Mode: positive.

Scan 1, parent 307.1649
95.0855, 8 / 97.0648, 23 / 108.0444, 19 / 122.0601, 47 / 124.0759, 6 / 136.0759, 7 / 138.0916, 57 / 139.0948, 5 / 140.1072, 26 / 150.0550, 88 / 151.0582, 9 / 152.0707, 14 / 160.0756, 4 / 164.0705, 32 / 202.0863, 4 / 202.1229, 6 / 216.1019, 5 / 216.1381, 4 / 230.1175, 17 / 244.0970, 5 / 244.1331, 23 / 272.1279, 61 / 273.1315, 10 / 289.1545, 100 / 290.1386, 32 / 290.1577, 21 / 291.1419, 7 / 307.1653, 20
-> Composition C16H23N2O4+; not identified further. Estimated probability 0.98. Eluted at 193 s.
Annotated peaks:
- 307.1653: precursor
- 290.1386: C16H20NO4+ (NH3 lost)
- 289.1545: C16H21N2O3+ (H2O lost)
- 272.1279: C16H18NO3+ (H2O + NH3 lost)
- 244.1331: C15H18NO2+ (CH5NO2 lost)
- 244.0970: C14H14NO3+ (C2H9NO lost)
- 230.1175: C14H16NO2+ (C2H7NO2 lost)
- 216.1381: C14H18NO+ (C2H5NO3 lost)
- 216.1019: C13H14NO2+ (C3H9NO2 lost)
- 202.1229: C13H16NO+
- 164.0705: C9H10NO2+
- 160.0756: C10H10NO+
- 152.0707: C8H10NO2+
- 150.0550: C8H8NO2+
- 140.1072: C8H14NO+
- 138.0916: C8H12NO+
- 136.0759: C8H10NO+
- 124.0759: C7H10NO+
- 122.0601: C7H8NO+
- 108.0444: C6H6NO+
- 97.0648: C6H9O+
- 95.0855: C7H11+

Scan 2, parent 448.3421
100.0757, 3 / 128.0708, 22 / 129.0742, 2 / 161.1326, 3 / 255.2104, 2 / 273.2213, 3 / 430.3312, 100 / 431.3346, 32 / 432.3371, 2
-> Composition C27H46NO4+; not identified further. Class: Steroids and steroid derivatives. Estimated probability 1.00. Eluted at 204 s.
Annotated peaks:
- 430.3312: C27H44NO3+ (H2O lost)
- 128.0708: C6H10NO2+

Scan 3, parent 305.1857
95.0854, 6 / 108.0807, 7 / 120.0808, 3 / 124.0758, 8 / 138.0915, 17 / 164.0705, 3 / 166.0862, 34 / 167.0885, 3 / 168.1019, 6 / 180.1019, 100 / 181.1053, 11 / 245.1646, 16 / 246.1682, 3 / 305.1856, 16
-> Composition C17H25N2O3+; not identified further. Estimated probability 0.98. Eluted at 188 s.
Annotated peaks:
- 305.1856: precursor
- 245.1646: C15H21N2O+ (C2H4O2 lost)
- 180.1019: C10H14NO2+
- 168.1019: C9H14NO2+
- 166.0862: C9H12NO2+
- 138.0915: C8H12NO+
- 124.0758: C7H10NO+
- 108.0807: C7H10N+
- 95.0854: C7H11+

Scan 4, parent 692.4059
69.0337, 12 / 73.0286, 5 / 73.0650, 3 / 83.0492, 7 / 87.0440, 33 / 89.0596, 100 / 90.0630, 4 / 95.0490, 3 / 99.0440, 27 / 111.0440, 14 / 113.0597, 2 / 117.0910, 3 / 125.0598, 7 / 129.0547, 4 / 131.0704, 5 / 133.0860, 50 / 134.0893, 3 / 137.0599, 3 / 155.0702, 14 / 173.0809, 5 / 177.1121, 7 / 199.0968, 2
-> Likely formula C30H58O16 ([M+NH4]+, ion C30H62NO16+). Estimated probability 0.97. Eluted at 169 s.
Annotated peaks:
- 177.1121: C8H17O4+
- 173.0809: C8H13O4+
- 155.0702: C8H11O3+
- 133.0860: C6H13O3+
- 131.0704: C6H11O3+
- 125.0598: C7H9O2+
- 111.0440: C6H7O2+
- 99.0440: C5H7O2+
- 89.0596: C4H9O2+
- 87.0440: C4H7O2+
- 83.0492: C5H7O+
- 73.0286: C3H5O2+
- 69.0337: C4H5O+

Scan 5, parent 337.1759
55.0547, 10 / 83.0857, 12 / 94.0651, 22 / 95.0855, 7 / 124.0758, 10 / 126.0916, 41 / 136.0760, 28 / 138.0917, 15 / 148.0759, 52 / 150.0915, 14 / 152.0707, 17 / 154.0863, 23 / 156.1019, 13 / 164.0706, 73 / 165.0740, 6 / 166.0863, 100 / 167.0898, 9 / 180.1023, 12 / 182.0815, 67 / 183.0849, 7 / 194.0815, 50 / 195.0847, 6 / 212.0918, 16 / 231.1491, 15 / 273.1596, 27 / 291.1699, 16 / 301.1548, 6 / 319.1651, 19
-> Likely formula C17H24N2O5 ([M+H]+, ion C17H25N2O5+). Estimated probability 0.84. Eluted at 177 s.
Annotated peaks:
- 319.1651: C17H23N2O4+ (H2O lost)
- 301.1548: C17H21N2O3+ (2 H2O lost)
- 291.1699: C16H23N2O3+ (CH2O2 lost)
- 273.1596: C16H21N2O2+ (CH2O2 + H2O lost)
- 231.1491: C14H19N2O+
- 212.0918: C10H14NO4+
- 194.0815: C10H12NO3+
- 182.0815: C9H12NO3+
- 180.1023: C10H14NO2+
- 166.0863: C9H12NO2+
- 164.0706: C9H10NO2+
- 156.1019: C8H14NO2+
- 154.0863: C8H12NO2+
- 152.0707: C8H10NO2+
- 150.0915: C9H12NO+
- 148.0759: C9H10NO+
- 138.0917: C8H12NO+
- 136.0760: C8H10NO+
- 126.0916: C7H12NO+
- 124.0758: C7H10NO+
- 95.0855: C7H11+
- 94.0651: C6H8N+
- 83.0857: C6H11+
- 55.0547: C4H7+

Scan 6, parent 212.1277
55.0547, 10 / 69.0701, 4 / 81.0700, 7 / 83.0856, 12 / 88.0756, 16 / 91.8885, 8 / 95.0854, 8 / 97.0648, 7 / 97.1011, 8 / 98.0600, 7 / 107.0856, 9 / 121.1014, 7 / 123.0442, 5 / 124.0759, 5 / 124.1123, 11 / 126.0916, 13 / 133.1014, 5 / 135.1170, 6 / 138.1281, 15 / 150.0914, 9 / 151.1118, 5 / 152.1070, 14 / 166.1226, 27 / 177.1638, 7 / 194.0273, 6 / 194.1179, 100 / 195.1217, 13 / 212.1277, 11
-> Likely formula C11H17NO3 ([M+H]+, ion C11H18NO3+). Estimated probability 0.82. Eluted at 167 s.
Annotated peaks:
- 212.1277: precursor
- 194.1179: C11H16NO2+ (H2O lost)
- 166.1226: C10H16NO+ (CH2O2 lost)
- 152.1070: C9H14NO+ (C2H4O2 lost)
- 151.1118: C10H15O+ (CH3NO2 lost)
- 150.0914: C9H12NO+ (C2H6O2 lost)
- 138.1281: C9H16N+ (C2H2O3 lost)
- 135.1170: C10H15+ (CH3NO3 lost)
- 133.1014: C10H13+ (CH5NO3 lost)
- 126.0916: C7H12NO+ (C4H6O2 lost)
- 124.1123: C8H14N+ (C3H4O3 lost)
- 124.0759: C7H10NO+ (C4H8O2 lost)
- 123.0442: C7H7O2+ (C4H11NO lost)
- 121.1014: C9H13+ (C2H5NO3 lost)
- 107.0856: C8H11+
- 98.0600: C5H8NO+
- 97.1011: C7H13+
- 97.0648: C6H9O+
- 95.0854: C7H11+
- 88.0756: C4H10NO+
- 83.0856: C6H11+
- 81.0700: C6H9+
- 69.0701: C5H9+
- 55.0547: C4H7+

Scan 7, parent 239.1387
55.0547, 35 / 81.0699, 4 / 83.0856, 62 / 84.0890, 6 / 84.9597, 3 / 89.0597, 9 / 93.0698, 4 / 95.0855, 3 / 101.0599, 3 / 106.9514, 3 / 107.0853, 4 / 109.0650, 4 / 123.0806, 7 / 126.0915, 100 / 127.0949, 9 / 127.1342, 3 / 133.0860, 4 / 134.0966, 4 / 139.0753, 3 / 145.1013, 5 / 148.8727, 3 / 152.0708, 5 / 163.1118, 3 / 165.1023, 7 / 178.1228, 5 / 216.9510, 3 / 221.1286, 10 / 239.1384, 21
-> Composition C12H19N2O3+; not identified further. Estimated probability 0.99. Eluted at 181 s.
Annotated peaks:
- 239.1384: precursor
- 221.1286: C12H17N2O2+ (H2O lost)
- 178.1228: C11H16NO+ (CH3NO2 lost)
- 165.1023: C9H13N2O+ (C3H6O2 lost)
- 152.0708: C8H10NO2+ (C4H9NO lost)
- 145.1013: C11H13+ (CH6N2O3 lost)
- 134.0966: C9H12N+
- 126.0915: C7H12NO+
- 123.0806: C8H11O+
- 109.0650: C7H9O+
- 93.0698: C7H9+
- 83.0856: C6H11+
- 81.0699: C6H9+
- 55.0547: C4H7+

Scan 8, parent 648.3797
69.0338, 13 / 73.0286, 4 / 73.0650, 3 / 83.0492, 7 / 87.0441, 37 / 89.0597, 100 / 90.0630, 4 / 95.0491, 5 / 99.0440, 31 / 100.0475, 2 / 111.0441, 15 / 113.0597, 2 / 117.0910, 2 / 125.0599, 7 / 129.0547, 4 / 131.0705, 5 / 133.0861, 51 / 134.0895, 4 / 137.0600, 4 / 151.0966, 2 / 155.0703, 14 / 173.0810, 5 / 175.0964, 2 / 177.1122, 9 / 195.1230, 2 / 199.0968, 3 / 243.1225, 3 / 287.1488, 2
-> Likely formula C28H54O15 ([M+NH4]+, ion C28H58NO15+). Estimated probability 0.96. Eluted at 167 s.
Annotated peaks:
- 177.1122: C8H17O4+
- 173.0810: C8H13O4+
- 155.0703: C8H11O3+
- 133.0861: C6H13O3+
- 131.0705: C6H11O3+
- 129.0547: C6H9O3+
- 125.0599: C7H9O2+
- 111.0441: C6H7O2+
- 99.0440: C5H7O2+
- 95.0491: C6H7O+
- 89.0597: C4H9O2+
- 87.0441: C4H7O2+
- 83.0492: C5H7O+
- 73.0286: C3H5O2+
- 69.0338: C4H5O+
Chance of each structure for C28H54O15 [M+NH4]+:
- OCCOCCOCCOCCOCCOCCOC1COC2C(OCCOCCOCCOCCOCCO)COC12 (in silico), p=0.14
- other, p=0.86

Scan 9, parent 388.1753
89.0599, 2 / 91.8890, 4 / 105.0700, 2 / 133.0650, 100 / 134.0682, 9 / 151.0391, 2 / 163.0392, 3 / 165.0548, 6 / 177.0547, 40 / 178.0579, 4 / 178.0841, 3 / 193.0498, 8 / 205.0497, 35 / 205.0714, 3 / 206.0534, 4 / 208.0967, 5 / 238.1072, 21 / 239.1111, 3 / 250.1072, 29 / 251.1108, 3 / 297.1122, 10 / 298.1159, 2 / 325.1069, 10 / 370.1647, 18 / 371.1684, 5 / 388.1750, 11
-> Ion formula probably C21H26NO6+. Estimated probability 0.79. Eluted at 197 s.
Annotated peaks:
- 388.1750: precursor
- 370.1647: C21H24NO5+ (H2O lost)
- 325.1069: C19H17O5+ (C2H9NO lost)
- 297.1122: C18H17O4+ (C3H9NO2 lost)
- 250.1072: C13H16NO4+
- 238.1072: C12H16NO4+
- 208.0967: C11H14NO3+
- 205.0497: C11H9O4+
- 193.0498: C10H9O4+
- 177.0547: C10H9O3+
- 165.0548: C9H9O3+
- 133.0650: C9H9O+

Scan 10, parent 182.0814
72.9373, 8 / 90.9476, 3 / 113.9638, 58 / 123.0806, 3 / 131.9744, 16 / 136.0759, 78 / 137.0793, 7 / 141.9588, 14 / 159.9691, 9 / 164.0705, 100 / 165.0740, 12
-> Likely formula C9H11NO3 ([M+H]+, ion C9H12NO3+). Estimated probability 0.90. Eluted at 174 s.
Annotated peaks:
- 164.0705: C9H10NO2+ (H2O lost)
- 136.0759: C8H10NO+ (CH2O2 lost)

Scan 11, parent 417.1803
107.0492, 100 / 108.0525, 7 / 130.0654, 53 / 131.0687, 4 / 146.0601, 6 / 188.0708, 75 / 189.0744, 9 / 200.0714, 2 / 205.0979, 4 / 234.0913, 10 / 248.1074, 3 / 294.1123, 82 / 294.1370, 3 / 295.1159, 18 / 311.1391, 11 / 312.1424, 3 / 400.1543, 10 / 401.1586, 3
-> Likely formula C25H24N2O4 ([M+H]+, ion C25H25N2O4+). Estimated probability 0.99. Eluted at 194 s.
Annotated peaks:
- 400.1543: C25H22NO4+ (NH3 lost)
- 311.1391: C18H19N2O3+
- 294.1123: C18H16NO3+
- 234.0913: C16H12NO+
- 205.0979: C11H13N2O2+
- 188.0708: C11H10NO2+
- 146.0601: C9H8NO+
- 130.0654: C9H8N+
- 107.0492: C7H7O+

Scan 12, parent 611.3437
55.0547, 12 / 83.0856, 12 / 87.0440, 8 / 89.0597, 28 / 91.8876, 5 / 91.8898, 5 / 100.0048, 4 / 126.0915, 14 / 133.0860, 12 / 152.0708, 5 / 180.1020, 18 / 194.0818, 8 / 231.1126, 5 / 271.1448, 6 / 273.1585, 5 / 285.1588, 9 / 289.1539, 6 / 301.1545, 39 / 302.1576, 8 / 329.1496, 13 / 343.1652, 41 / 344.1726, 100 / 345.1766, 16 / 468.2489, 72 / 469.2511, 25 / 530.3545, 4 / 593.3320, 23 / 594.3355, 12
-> Likely formula C33H46N4O7 ([M+H]+, ion C33H47N4O7+). Class: Tetrapyrroles and derivatives. Estimated probability 0.95. Eluted at 195 s.
Annotated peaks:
- 593.3320: C33H45N4O6+ (H2O lost)
- 468.2489: C26H34N3O5+
- 344.1726: C19H24N2O4+•
- 343.1652: C19H23N2O4+
- 329.1496: C18H21N2O4+
- 301.1545: C17H21N2O3+
- 289.1539: C16H21N2O3+
- 285.1588: C17H21N2O2+
- 271.1448: C16H19N2O2+
- 231.1126: C13H15N2O2+
- 194.0818: C10H12NO3+
- 180.1020: C10H14NO2+
- 152.0708: C8H10NO2+
- 126.0915: C7H12NO+
- 87.0440: C4H7O2+
- 83.0856: C6H11+
- 55.0547: C4H7+

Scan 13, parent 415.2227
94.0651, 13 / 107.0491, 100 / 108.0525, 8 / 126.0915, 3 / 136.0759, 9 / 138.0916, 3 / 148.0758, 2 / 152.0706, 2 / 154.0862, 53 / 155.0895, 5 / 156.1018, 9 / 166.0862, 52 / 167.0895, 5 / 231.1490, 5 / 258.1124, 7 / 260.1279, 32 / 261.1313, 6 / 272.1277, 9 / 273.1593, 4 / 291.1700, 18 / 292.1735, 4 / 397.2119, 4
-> Likely formula C23H30N2O5 ([M+H]+, ion C23H31N2O5+). Estimated probability 0.81. Eluted at 204 s.
Annotated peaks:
- 291.1700: C16H23N2O3+
- 273.1593: C16H21N2O2+
- 272.1277: C16H18NO3+
- 260.1279: C15H18NO3+
- 258.1124: C15H16NO3+
- 231.1490: C14H19N2O+
- 166.0862: C9H12NO2+
- 156.1018: C8H14NO2+
- 154.0862: C8H12NO2+
- 136.0759: C8H10NO+
- 107.0491: C7H7O+
- 94.0651: C6H8N+

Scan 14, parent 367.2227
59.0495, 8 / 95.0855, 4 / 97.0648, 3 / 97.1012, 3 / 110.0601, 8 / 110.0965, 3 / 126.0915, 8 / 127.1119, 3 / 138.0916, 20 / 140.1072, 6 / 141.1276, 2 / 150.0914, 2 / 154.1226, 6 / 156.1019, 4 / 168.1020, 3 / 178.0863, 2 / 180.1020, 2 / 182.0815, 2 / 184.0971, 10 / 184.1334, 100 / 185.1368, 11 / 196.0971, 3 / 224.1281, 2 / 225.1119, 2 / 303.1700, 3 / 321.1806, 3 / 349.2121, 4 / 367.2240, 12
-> Formula C19H30N2O5 ([M+H]+), rings plus double bonds: 6. No structure assigned. Eluted at 200 s.
Annotated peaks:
- 367.2240: precursor
- 184.1334: C10H18NO2+
- 184.0971: C9H14NO3+
- 156.1019: C8H14NO2+
- 154.1226: C9H16NO+
- 140.1072: C8H14NO+
- 138.0916: C8H12NO+
- 126.0915: C7H12NO+
- 110.0601: C6H8NO+
- 95.0855: C7H11+
- 59.0495: C3H7O+

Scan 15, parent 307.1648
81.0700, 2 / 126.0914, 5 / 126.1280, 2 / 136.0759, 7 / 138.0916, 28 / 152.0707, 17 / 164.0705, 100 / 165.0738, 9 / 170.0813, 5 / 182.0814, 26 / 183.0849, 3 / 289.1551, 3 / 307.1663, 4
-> Composition C16H23N2O4+; not identified further. Estimated probability 0.99. Eluted at 170 s.
Annotated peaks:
- 307.1663: precursor
- 182.0814: C9H12NO3+
- 170.0813: C8H12NO3+
- 164.0705: C9H10NO2+
- 152.0707: C8H10NO2+
- 138.0916: C8H12NO+
- 136.0759: C8H10NO+
- 126.0914: C7H12NO+

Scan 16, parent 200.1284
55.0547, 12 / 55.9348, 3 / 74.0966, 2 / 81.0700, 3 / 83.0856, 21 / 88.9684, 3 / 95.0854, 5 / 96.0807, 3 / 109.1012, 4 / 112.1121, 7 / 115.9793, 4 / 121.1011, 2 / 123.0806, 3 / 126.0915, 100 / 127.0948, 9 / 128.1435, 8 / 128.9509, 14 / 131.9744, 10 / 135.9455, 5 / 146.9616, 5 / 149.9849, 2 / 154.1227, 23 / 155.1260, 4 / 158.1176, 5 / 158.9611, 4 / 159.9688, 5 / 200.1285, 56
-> Composition C10H18NO3+; not identified further. Estimated probability 0.97. Eluted at 186 s.
Annotated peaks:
- 200.1285: precursor
- 158.1176: C8H16NO2+ (C2H2O lost)
- 154.1227: C9H16NO+ (CH2O2 lost)
- 128.1435: C8H18N+ (C2O3 lost)
- 126.0915: C7H12NO+ (C3H6O2 lost)
- 112.1121: C7H14N+ (C3H4O3 lost)
- 95.0854: C7H11+
- 83.0856: C6H11+
- 55.0547: C4H7+

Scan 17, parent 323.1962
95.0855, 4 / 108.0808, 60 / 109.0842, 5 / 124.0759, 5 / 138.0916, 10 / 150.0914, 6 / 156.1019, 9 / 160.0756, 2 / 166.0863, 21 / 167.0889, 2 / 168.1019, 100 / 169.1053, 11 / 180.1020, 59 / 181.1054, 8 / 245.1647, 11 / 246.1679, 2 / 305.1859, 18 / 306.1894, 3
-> Ion formula probably C17H27N2O4+. Estimated probability 0.64. Eluted at 185 s.
Annotated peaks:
- 305.1859: C17H25N2O3+ (H2O lost)
- 245.1647: C15H21N2O+ (C2H6O3 lost)
- 180.1020: C10H14NO2+
- 168.1019: C9H14NO2+
- 166.0863: C9H12NO2+
- 156.1019: C8H14NO2+
- 150.0914: C9H12NO+
- 138.0916: C8H12NO+
- 124.0759: C7H10NO+
- 108.0808: C7H10N+

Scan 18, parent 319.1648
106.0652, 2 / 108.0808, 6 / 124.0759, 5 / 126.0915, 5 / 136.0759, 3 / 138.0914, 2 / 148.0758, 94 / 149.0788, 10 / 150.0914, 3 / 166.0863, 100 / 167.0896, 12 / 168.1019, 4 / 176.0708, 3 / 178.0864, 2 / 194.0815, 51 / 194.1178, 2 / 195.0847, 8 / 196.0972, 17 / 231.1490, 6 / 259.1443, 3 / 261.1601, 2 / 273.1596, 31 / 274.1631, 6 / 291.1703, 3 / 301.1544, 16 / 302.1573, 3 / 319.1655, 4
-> Likely formula C17H22N2O4 ([M+H]+, ion C17H23N2O4+). Estimated probability 0.95. Eluted at 193 s.
Annotated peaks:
- 319.1655: precursor
- 301.1544: C17H21N2O3+ (H2O lost)
- 273.1596: C16H21N2O2+ (CH2O2 lost)
- 231.1490: C14H19N2O+ (C3H4O3 lost)
- 196.0972: C10H14NO3+
- 194.0815: C10H12NO3+
- 168.1019: C9H14NO2+
- 166.0863: C9H12NO2+
- 148.0758: C9H10NO+
- 126.0915: C7H12NO+
- 124.0759: C7H10NO+
- 108.0808: C7H10N+

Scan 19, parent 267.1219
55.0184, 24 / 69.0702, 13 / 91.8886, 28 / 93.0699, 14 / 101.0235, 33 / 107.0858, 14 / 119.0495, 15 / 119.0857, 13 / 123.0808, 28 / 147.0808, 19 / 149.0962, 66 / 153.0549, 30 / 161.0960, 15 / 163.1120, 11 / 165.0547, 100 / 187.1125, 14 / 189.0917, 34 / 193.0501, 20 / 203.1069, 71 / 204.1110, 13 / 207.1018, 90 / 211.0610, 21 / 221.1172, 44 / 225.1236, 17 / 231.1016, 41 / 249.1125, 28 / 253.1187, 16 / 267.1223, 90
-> Ion formula probably C14H19O5+. Estimated probability 0.79. Eluted at 197 s.
Annotated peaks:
- 267.1223: precursor
- 249.1125: C14H17O4+ (H2O lost)
- 231.1016: C14H15O3+ (2 H2O lost)
- 221.1172: C13H17O3+ (CH2O2 lost)
- 211.0610: C10H11O5+ (C4H8 lost)
- 207.1018: C12H15O3+ (C2H4O2 lost)
- 203.1069: C13H15O2+ (CH2O2 + H2O lost)
- 193.0501: C10H9O4+ (C4H10O lost)
- 189.0917: C12H13O2+ (C2H6O3 lost)
- 187.1125: C13H15O+ (CH4O4 lost)
- 165.0547: C9H9O3+
- 163.1120: C11H15O+
- 161.0960: C11H13O+
- 153.0549: C8H9O3+
- 149.0962: C10H13O+
- 147.0808: C10H11O+
- 123.0808: C8H11O+
- 119.0857: C9H11+
- 119.0495: C8H7O+
- 107.0858: C8H11+
- 101.0235: C4H5O3+
- 93.0699: C7H9+
- 69.0702: C5H9+
- 55.0184: C3H3O+

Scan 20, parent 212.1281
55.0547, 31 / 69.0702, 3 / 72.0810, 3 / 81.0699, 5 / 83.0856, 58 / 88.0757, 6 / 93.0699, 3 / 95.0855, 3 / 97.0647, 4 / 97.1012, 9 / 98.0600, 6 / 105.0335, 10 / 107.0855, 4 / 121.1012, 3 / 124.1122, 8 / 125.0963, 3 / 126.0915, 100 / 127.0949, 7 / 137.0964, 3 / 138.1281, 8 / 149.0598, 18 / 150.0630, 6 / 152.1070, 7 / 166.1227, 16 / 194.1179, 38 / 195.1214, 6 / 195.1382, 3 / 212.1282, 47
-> Composition C11H18NO3+; not identified further. Estimated probability 1.00. Eluted at 190 s.
Annotated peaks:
- 212.1282: precursor
- 194.1179: C11H16NO2+ (H2O lost)
- 166.1227: C10H16NO+ (CH2O2 lost)
- 152.1070: C9H14NO+ (C2H4O2 lost)
- 149.0598: C9H9O2+ (C2H9NO lost)
- 138.1281: C9H16N+ (C2H2O3 lost)
- 126.0915: C7H12NO+ (C4H6O2 lost)
- 124.1122: C8H14N+ (C3H4O3 lost)
- 107.0855: C8H11+
- 105.0335: C7H5O+
- 98.0600: C5H8NO+
- 97.1012: C7H13+
- 97.0647: C6H9O+
- 88.0757: C4H10NO+
- 83.0856: C6H11+
- 81.0699: C6H9+
- 55.0547: C4H7+

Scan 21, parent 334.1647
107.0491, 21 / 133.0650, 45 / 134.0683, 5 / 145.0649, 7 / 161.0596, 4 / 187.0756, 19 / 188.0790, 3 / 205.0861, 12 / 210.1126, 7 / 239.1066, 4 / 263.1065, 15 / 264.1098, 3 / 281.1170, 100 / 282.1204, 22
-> Likely formula C18H20O5 ([M+NH4]+, ion C18H24NO5+). Estimated probability 0.98. Eluted at 183 s.
Annotated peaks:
- 281.1170: C18H17O3+ (2 H2O + NH3 lost)
- 263.1065: C18H15O2+ (H9NO3 lost)
- 210.1126: C11H16NO3+
- 205.0861: C12H13O3+
- 187.0756: C12H11O2+
- 161.0596: C10H9O2+
- 145.0649: C10H9O+
- 133.0650: C9H9O+
- 107.0491: C7H7O+

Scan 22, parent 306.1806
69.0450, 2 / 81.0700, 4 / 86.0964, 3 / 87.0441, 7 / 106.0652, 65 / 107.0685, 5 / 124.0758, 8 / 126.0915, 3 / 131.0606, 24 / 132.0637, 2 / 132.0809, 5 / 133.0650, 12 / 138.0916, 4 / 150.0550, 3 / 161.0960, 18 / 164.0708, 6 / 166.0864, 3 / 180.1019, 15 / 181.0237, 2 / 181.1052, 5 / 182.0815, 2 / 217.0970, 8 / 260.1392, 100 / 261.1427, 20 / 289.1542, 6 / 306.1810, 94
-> Level 4: C16H24N3O3+. Eluted at 179 s.
Annotated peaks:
- 306.1810: precursor
- 289.1542: C16H21N2O3+ (NH3 lost)
- 260.1392: C14H18N3O2+ (C2H6O lost)
- 217.0970: C12H13N2O2+ (C4H11NO lost)
- 180.1019: C10H14NO2+
- 164.0708: C9H10NO2+
- 161.0960: C11H13O+
- 138.0916: C8H12NO+
- 133.0650: C9H9O+
- 132.0809: C9H10N+
- 131.0606: C8H7N2+
- 124.0758: C7H10NO+
- 106.0652: C7H8N+
- 87.0441: C4H7O2+

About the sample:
Sample origin: Homo sapiens
Acquired on: Q Exactive
This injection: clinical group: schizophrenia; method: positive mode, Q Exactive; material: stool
Title: Schizophrenia and aging study
Repository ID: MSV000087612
